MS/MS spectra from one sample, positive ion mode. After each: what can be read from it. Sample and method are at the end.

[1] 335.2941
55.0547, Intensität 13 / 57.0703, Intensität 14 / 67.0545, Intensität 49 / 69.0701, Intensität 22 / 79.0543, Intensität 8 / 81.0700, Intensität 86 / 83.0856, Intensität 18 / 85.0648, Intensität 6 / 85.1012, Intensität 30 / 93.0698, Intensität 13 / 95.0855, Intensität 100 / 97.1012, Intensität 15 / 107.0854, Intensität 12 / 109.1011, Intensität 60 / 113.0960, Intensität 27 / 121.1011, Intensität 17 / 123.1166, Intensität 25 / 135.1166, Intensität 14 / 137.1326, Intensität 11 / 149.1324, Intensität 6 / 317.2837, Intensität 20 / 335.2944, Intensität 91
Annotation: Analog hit: FA 20:2;O | [M+H-H2O]+ | delta +28.0313 | +C2H4. Ion formula C22H39O2+. Most simply C2H4 more (chain two carbons longer, or two methyls), position undetermined. The link is tentative. Observed at 534 s.
Fragment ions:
  55.0547 C4H7+
  57.0703 C4H9+
  67.0545 C5H7+
  69.0701 C5H9+
  79.0543 C6H7+
  81.0700 C6H9+
  83.0856 C6H11+
  85.0648 C5H9O+
  85.1012 C6H13+
  93.0698 C7H9+
  95.0855 C7H11+
  97.1012 C7H13+
  107.0854 C8H11+
  109.1011 C8H13+
  113.0960 C7H13O+
  137.1326 C10H17+
  149.1324 C11H17+
  317.2837 C22H37O+
  335.2944 C22H39O2+ (precursor)

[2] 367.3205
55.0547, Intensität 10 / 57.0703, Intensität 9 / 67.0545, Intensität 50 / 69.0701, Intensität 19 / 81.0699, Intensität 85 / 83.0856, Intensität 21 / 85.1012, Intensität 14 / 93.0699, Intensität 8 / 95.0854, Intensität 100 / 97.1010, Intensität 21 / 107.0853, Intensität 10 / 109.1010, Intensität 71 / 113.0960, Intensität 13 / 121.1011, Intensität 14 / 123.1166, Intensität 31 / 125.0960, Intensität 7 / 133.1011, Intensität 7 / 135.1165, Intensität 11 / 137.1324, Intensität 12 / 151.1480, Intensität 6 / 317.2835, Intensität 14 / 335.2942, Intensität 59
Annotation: The ion is C23H43O3+. Observed at 535 s.
Fragment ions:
  55.0547 C4H7+
  57.0703 C4H9+
  67.0545 C5H7+
  69.0701 C5H9+
  81.0699 C6H9+
  83.0856 C6H11+
  85.1012 C6H13+
  93.0699 C7H9+
  95.0854 C7H11+
  97.1010 C7H13+
  107.0853 C8H11+
  109.1010 C8H13+
  113.0960 C7H13O+
  125.0960 C8H13O+
  137.1324 C10H17+
  151.1480 C11H19+
  317.2835 C22H37O+
  335.2942 C22H39O2+

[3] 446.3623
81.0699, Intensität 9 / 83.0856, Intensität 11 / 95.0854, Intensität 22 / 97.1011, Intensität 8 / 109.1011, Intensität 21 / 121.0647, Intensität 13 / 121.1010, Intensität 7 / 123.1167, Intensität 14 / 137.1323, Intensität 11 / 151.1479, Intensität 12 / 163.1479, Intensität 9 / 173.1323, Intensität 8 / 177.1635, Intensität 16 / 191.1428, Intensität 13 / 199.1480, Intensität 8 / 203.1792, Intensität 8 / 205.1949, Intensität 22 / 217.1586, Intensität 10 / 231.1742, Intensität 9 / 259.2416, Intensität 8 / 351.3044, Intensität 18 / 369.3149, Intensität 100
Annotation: C28H48NO3+; most likely C28H44O3 as [M+NH4]+. No structure assigned. Observed at 537 s.
Fragment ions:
  81.0699 C6H9+
  83.0856 C6H11+
  95.0854 C7H11+
  97.1011 C7H13+
  109.1011 C8H13+
  121.0647 C8H9O+
  137.1323 C10H17+
  151.1479 C11H19+
  163.1479 C12H19+
  173.1323 C13H17+
  177.1635 C13H21+
  191.1428 C13H19O+
  199.1480 C15H19+
  203.1792 C15H23+
  205.1949 C15H25+
  217.1586 C15H21O+
  231.1742 C16H23O+
  259.2416 C19H31+
  351.3044 C26H39+
  369.3149 C26H41O+
Chance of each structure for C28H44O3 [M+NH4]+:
  CCC1(C)CCCC2(C)C1CCC1(C)C3CC=C(C(C)=O)CC3(C)C(OC(C)=O)CC21, p=0.19
  not listed, p=0.81

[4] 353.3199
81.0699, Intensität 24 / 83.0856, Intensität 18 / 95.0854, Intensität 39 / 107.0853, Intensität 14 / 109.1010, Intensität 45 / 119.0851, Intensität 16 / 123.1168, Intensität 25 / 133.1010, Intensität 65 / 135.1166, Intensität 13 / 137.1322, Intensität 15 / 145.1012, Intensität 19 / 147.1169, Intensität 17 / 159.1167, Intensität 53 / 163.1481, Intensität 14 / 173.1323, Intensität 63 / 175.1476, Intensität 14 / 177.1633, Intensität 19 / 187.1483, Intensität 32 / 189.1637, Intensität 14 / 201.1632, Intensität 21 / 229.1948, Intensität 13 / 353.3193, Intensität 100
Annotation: The ion is C26H41+. Observed at 537 s.
Fragment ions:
  81.0699 C6H9+
  83.0856 C6H11+
  95.0854 C7H11+
  107.0853 C8H11+
  109.1010 C8H13+
  119.0851 C9H11+
  137.1322 C10H17+
  145.1012 C11H13+
  147.1169 C11H15+
  159.1167 C12H15+
  163.1481 C12H19+
  173.1323 C13H17+
  175.1476 C13H19+
  177.1633 C13H21+
  187.1483 C14H19+
  189.1637 C14H21+
  201.1632 C15H21+
  229.1948 C17H25+
  353.3193 C26H41+ (precursor)

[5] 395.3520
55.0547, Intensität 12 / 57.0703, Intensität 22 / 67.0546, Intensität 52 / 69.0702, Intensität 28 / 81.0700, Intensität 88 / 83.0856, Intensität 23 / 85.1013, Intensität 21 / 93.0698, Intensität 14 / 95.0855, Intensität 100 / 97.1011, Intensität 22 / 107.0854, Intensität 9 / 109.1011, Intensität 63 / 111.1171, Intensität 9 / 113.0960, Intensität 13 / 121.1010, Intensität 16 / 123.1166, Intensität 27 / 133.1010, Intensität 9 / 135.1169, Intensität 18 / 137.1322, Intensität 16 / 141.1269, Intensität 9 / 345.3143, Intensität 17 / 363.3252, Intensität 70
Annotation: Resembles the [M+H-H2O]+ spectrum of MG 18:1 (m/z 339.2894); the precursor differs by +C4H8. That gives C25H47O3+. Likely change: C4H8 more (longer chain). Treat the relationship as a lead only. Observed at 560 s.
Fragment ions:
  55.0547 C4H7+
  57.0703 C4H9+
  67.0546 C5H7+
  69.0702 C5H9+
  81.0700 C6H9+
  83.0856 C6H11+
  85.1013 C6H13+
  93.0698 C7H9+
  95.0855 C7H11+
  97.1011 C7H13+
  107.0854 C8H11+
  109.1011 C8H13+
  111.1171 C8H15+
  113.0960 C7H13O+
  137.1322 C10H17+
  141.1269 C9H17O+

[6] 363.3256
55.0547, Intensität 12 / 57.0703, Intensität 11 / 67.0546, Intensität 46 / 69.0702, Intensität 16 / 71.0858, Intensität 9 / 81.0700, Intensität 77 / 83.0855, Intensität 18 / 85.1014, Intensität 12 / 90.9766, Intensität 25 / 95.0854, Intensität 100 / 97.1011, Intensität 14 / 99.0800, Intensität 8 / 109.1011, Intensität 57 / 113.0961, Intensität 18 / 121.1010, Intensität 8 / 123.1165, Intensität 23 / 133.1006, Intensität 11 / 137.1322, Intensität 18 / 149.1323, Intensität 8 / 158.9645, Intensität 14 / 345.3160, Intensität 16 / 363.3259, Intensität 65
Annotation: The ion is C24H43O2+. Observed at 560 s.
Fragment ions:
  55.0547 C4H7+
  57.0703 C4H9+
  67.0546 C5H7+
  69.0702 C5H9+
  71.0858 C5H11+
  81.0700 C6H9+
  83.0855 C6H11+
  85.1014 C6H13+
  95.0854 C7H11+
  97.1011 C7H13+
  99.0800 C6H11O+
  109.1011 C8H13+
  113.0961 C7H13O+
  137.1322 C10H17+
  149.1323 C11H17+
  345.3160 C24H41O+
  363.3259 C24H43O2+ (precursor)

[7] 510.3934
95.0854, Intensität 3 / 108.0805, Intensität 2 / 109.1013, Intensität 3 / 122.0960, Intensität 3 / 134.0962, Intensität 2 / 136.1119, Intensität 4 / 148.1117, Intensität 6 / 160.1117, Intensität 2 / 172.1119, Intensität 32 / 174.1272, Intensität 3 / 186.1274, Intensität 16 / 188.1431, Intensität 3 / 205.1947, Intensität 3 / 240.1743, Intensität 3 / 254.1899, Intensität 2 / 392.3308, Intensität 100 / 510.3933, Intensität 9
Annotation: The ion is C33H52NO3+. Observed at 561 s.
Fragment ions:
  148.1117 C10H14N+
  172.1119 C12H14N+
  186.1274 C13H16N+
  392.3308 C28H42N+
  510.3933 C33H52NO3+ (precursor)

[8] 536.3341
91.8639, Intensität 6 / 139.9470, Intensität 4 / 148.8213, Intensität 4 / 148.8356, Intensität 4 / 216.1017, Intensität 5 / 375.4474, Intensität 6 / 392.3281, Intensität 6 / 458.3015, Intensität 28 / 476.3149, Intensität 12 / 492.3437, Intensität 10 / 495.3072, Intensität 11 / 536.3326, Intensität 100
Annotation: Not annotated. Observed at 567 s.

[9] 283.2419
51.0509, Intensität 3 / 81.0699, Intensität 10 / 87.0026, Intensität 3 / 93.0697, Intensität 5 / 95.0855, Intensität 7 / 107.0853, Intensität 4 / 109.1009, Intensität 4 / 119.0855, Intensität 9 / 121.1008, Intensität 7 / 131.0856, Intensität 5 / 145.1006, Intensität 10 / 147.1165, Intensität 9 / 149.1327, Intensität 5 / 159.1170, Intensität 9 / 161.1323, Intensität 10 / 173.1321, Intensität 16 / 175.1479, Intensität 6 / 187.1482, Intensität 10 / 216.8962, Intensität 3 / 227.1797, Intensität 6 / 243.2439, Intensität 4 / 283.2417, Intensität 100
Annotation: The ion is C21H31+. Observed at 570 s.
Fragment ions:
  81.0699 C6H9+
  93.0697 C7H9+
  95.0855 C7H11+
  107.0853 C8H11+
  109.1009 C8H13+
  119.0855 C9H11+
  131.0856 C10H11+
  145.1006 C11H13+
  147.1165 C11H15+
  149.1327 C11H17+
  159.1170 C12H15+
  161.1323 C12H17+
  173.1321 C13H17+
  175.1479 C13H19+
  187.1482 C14H19+
  227.1797 C17H23+
  283.2417 C21H31+ (precursor)
Chance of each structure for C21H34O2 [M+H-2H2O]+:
  C=CC1CCC2C3C(O)CC4CC(O)CCC4(C)C3CCC12C, p=0.15
  C=CC1CCC2C3CCC4CC(O)CCC4(C)C3CC(O)C12C, p=0.09
  not listed, p=0.76

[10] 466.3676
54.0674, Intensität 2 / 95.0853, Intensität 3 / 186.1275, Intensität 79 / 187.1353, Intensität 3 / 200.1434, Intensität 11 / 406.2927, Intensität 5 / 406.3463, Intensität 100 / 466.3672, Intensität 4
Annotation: The ion is C31H48NO2+. Observed at 571 s.
Fragment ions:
  186.1275 C13H16N+
  200.1434 C14H18N+
  406.3463 C29H44N+
  466.3672 C31H48NO2+ (precursor)

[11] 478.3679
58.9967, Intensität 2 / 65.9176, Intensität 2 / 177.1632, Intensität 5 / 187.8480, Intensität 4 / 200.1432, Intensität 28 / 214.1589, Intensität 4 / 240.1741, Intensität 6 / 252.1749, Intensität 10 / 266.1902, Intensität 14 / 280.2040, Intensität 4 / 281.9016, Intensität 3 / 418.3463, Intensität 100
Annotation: The ion is C32H48NO2+. Observed at 592 s.
Fragment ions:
  177.1632 C13H21+
  200.1432 C14H18N+
  240.1741 C17H22N+
  252.1749 C18H22N+
  266.1902 C19H24N+
  418.3463 C30H44N+

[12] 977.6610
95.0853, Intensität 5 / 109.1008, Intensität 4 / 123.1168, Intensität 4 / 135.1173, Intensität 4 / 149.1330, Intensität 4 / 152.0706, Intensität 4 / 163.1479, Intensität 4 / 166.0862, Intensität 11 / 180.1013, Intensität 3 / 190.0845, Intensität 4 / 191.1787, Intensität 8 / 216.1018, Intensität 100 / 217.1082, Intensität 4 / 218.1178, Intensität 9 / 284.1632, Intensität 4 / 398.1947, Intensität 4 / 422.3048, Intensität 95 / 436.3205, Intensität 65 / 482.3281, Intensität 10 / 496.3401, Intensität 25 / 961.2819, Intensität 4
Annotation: No annotation. Observed at 593 s.

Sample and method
Source given for the study: environmental samples
MS platform: Q Exactive
Study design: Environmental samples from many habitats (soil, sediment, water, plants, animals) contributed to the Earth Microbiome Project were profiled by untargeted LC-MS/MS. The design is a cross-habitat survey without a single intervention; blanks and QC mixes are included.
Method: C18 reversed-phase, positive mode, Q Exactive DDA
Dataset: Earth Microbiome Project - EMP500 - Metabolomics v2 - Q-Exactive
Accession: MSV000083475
